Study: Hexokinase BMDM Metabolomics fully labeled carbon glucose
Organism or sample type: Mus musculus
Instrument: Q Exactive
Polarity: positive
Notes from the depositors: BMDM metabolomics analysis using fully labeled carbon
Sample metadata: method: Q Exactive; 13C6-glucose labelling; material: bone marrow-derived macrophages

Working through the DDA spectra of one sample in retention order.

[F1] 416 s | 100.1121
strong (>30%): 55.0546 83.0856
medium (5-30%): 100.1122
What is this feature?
The ion is C6H14N+. Confidence 1.00.
Annotated peaks: 100.1122: C6H14N+ precursor | 83.0856: C6H11+ (loss of NH3) | 55.0546: C4H7+ (loss of C2H7N)

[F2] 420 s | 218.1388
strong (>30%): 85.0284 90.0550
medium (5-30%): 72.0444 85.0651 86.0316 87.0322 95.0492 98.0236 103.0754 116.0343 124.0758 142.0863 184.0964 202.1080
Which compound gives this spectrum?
The ion is C10H20NO4+. Confidence 1.00.
Annotated peaks: 202.1080: C9H16NO4+ (loss of CH4) | 184.0964: C9H14NO3+ (loss of CH6O) | 142.0863: C7H12NO2+ (loss of C3H8O2) | 124.0758: C7H10NO+ (loss of C3H10O3) | 116.0343: C4H6NO3+ | 103.0754: C5H11O2+ | 98.0236: C4H4NO2+ | 95.0492: C6H7O+ | 90.0550: C3H8NO2+ | 85.0651: C5H9O+ | 85.0284: C4H5O2+ | 72.0444: C3H6NO+

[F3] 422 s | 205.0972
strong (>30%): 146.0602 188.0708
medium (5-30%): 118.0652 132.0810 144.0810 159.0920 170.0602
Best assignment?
C11H12N2O2, seen as [M+H]+. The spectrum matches Tryptophan, NC(Cc1c[nH]c2ccccc12)C(=O)O (MSI level 2).
Annotated peaks: 188.0708: C11H10NO2+ (loss of NH3) | 170.0602: C11H8NO+ (loss of H2O + NH3) | 159.0920: C10H11N2+ tryptophan immonium | 146.0602: C9H8NO+ (loss of C2H5NO) | 144.0810: C10H10N+ (loss of CH3NO2) | 132.0810: C9H10N+ from *Cc1c[nH]c2ccccc12 | 118.0652: C8H8N+ from *c1c[nH]c2ccccc12

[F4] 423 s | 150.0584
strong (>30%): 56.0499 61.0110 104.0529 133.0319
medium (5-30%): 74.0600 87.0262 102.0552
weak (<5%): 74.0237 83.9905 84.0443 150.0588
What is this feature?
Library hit: Methionine; C5H11NO2S; [M+H]+; CSCCC(N)C(=O)O.
Annotated peaks: 150.0588: C5H12NO2S+ precursor | 133.0319: C5H9O2S+ (loss of NH3) | 104.0529: C4H10NS+ (loss of CH2O2) | 102.0552: C4H8NO2+ (loss of CH4S) | 87.0262: C4H7S+ (loss of CH5NO2) | 84.0443: C4H6NO+ (loss of CH6OS) | 74.0600: C3H8NO+ (loss of C2H4OS) | 74.0237: C2H4NO2+ (loss of C3H8S) | 61.0110: C2H5S+ (loss of C3H7NO2) | 56.0499: C3H6N+ (loss of C2H6O2S)

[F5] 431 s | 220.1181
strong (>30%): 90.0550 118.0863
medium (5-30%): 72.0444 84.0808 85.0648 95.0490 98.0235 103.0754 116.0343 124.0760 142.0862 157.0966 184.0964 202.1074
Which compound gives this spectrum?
Neutral formula C9H17NO5 ([M+H]+); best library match pantothenic acid, SMILES CC(C)(CO)C(O)C(=O)NCCC(=O)O. Isomers are not excluded.
Annotated peaks: 202.1074: C9H16NO4+ (loss of H2O) | 184.0964: C9H14NO3+ (loss of 2 H2O) | 142.0862: C7H12NO2+ (loss of C2H6O3) | 124.0760: C7H10NO+ (loss of C2H8O4) | 116.0343: C4H6NO3+ from *C(=O)NCCC(=O)O | 103.0754: C5H11O2+ from *C(O)C(C)(C)CO | 98.0235: C4H4NO2+ | 95.0490: C6H7O+ | 90.0550: C3H8NO2+ | 85.0648: C5H9O+ | 72.0444: C3H6NO+

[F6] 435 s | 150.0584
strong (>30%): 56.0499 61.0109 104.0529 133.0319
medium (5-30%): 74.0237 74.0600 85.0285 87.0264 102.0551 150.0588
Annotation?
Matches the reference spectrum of Methionine. Formula C5H11NO2S, ion [M+H]+, structure CSCCC(N)C(=O)O.
Annotated peaks: 150.0588: C5H12NO2S+ precursor | 133.0319: C5H9O2S+ (loss of NH3) | 104.0529: C4H10NS+ (loss of CH2O2) | 102.0551: C4H8NO2+ (loss of CH4S) | 87.0264: C4H7S+ (loss of CH5NO2) | 85.0285: C4H5O2+ (loss of CH7NS) | 74.0600: C3H8NO+ (loss of C2H4OS) | 74.0237: C2H4NO2+ (loss of C3H8S) | 61.0109: C2H5S+ (loss of C3H7NO2) | 56.0499: C3H6N+ (loss of C2H6O2S)

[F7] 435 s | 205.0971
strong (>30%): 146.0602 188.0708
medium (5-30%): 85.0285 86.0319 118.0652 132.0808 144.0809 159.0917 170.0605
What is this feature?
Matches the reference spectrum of Tryptophan. Formula C11H12N2O2, ion [M+H]+, structure OC(=O)C(N)Cc1c[nH]c2ccccc12.
Annotated peaks: 188.0708: C11H10NO2+ (loss of NH3) | 170.0605: C11H8NO+ (loss of H2O + NH3) | 159.0917: C10H11N2+ tryptophan immonium | 146.0602: C9H8NO+ (loss of C2H5NO) | 144.0809: C10H10N+ (loss of CH3NO2) | 132.0808: C9H10N+ from *Cc1c[nH]c2ccccc12 | 118.0652: C8H8N+ from *c1c[nH]c2ccccc12

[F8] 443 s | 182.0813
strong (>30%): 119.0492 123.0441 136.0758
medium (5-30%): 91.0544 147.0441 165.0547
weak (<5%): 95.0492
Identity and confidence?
C9H11NO3, seen as [M+H]+. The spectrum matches Tyrosine, NC(Cc1ccc(O)cc1)C(=O)O (MSI level 2).
Annotated peaks: 165.0547: C9H9O3+ (loss of NH3) | 147.0441: C9H7O2+ (loss of H2O + NH3) | 136.0758: C8H10NO+ (loss of CH2O2) | 123.0441: C7H7O2+ (loss of C2H5NO) | 119.0492: C8H7O+ (loss of CH5NO2) | 95.0492: C6H7O+ (loss of C3H5NO2) | 91.0544: C7H7+ (loss of C2H5NO3)

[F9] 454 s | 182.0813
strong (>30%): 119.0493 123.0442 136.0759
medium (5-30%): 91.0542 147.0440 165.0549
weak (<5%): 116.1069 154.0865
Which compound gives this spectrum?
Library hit: Tyrosine; C9H11NO3; [M+H]+; c1(O)ccc(CC(N)C(=O)O)cc1.
Annotated peaks: 165.0549: C9H9O3+ (loss of NH3) | 147.0440: C9H7O2+ (loss of H2O + NH3) | 136.0759: C8H10NO+ (loss of CH2O2) | 123.0442: C7H7O2+ (loss of C2H5NO) | 119.0493: C8H7O+ (loss of CH5NO2) | 91.0542: C7H7+ (loss of C2H5NO3)

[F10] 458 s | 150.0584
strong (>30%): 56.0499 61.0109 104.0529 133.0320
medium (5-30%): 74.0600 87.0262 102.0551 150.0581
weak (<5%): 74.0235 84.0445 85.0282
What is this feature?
Putatively Methionine (C5H11NO2S, [M+H]+): CSCCC(N)C(=O)O.
Annotated peaks: 150.0581: C5H12NO2S+ precursor | 133.0320: C5H9O2S+ (loss of NH3) | 104.0529: C4H10NS+ (loss of CH2O2) | 102.0551: C4H8NO2+ (loss of CH4S) | 87.0262: C4H7S+ (loss of CH5NO2) | 85.0282: C4H5O2+ (loss of CH7NS) | 84.0445: C4H6NO+ (loss of CH6OS) | 74.0600: C3H8NO+ (loss of C2H4OS) | 74.0235: C2H4NO2+ (loss of C3H8S) | 61.0109: C2H5S+ (loss of C3H7NO2) | 56.0499: C3H6N+ (loss of C2H6O2S)

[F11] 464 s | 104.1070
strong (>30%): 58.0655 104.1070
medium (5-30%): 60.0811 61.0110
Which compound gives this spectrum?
The ion is C5H14NO+. Likely class: Organonitrogen compounds. Confidence 1.00.
Annotated peaks: 104.1070: C5H14NO+ precursor | 60.0811: C3H10N+ (loss of C2H4O) | 58.0655: C3H8N+ (loss of C2H6O)

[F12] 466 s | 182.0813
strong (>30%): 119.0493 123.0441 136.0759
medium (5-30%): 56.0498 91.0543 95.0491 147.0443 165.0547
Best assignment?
Tyrosine, C9H11NO3, [M+H]+, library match (level 2). SMILES NC(Cc1ccc(O)cc1)C(=O)O.
Annotated peaks: 165.0547: C9H9O3+ (loss of NH3) | 147.0443: C9H7O2+ (loss of H2O + NH3) | 136.0759: C8H10NO+ (loss of CH2O2) | 123.0441: C7H7O2+ (loss of C2H5NO) | 119.0493: C8H7O+ (loss of CH5NO2) | 95.0491: C6H7O+ (loss of C3H5NO2) | 91.0543: C7H7+ (loss of C2H5NO3)
